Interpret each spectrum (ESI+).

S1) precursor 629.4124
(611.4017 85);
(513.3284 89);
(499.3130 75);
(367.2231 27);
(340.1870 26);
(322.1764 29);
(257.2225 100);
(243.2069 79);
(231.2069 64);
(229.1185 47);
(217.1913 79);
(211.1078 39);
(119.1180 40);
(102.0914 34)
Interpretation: Likely formula C31H56N4O9 ([M+H]+, ion C31H57N4O9+). Likely class: Fatty Acyls. Retention time: 6.2 min.
Peak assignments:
- m/z 102.0914 C5H12NO+
- m/z 119.1180 C5H15N2O+
- m/z 211.1078 C10H15N2O3+
- m/z 217.1913 C11H25N2O2+
- m/z 229.1185 C10H17N2O4+
- m/z 231.2069 C12H27N2O2+
- m/z 243.2069 C13H27N2O2+
- m/z 257.2225 C14H29N2O2+
- m/z 322.1764 C16H24N3O4+
- m/z 340.1870 C16H26N3O5+
- m/z 367.2231 C19H31N2O5+
- m/z 499.3130 C24H43N4O7+
- m/z 513.3284 C25H45N4O7+
- m/z 611.4017 C31H55N4O8+ loss of H2O

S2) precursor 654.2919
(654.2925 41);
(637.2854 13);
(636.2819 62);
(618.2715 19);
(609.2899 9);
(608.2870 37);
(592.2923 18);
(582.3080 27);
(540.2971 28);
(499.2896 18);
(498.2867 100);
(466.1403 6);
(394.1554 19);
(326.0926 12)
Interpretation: Formula only (level 4): C34H41F2N5O4S, [M+H]+. Retention time: 6.2 min.
Peak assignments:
- m/z 466.1403 C25H22F2N3O2S+
- m/z 592.2923 C33H40F2N5OS+ loss of CH2O3
- m/z 608.2870 C33H40F2N5O2S+ loss of CH2O2
- m/z 618.2715 C34H38F2N5O2S+ loss of 2 H2O
- m/z 636.2819 C34H40F2N5O3S+ loss of H2O
- m/z 654.2925 C34H42F2N5O4S+ precursor

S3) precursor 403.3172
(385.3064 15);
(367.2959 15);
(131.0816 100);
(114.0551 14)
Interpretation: Likely formula C21H42N2O5 ([M+H]+, ion C21H43N2O5+). Likely class: Carboxylic acids and derivatives. Retention time: 6.2 min.
Peak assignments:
- m/z 114.0551 C5H8NO2+
- m/z 131.0816 C5H11N2O2+
- m/z 367.2959 C21H39N2O3+ loss of 2 H2O
- m/z 385.3064 C21H41N2O4+ loss of H2O

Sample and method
Species: Bacillus sp. OV752
MS platform: Q Exactive
Strain: Bacillus sp. OV752
Method: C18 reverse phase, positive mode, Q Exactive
Material: culture supernatant
Medium: R2A
Extract: methanol-water (1:1)
Study: Populus trees 153 microbial isolates
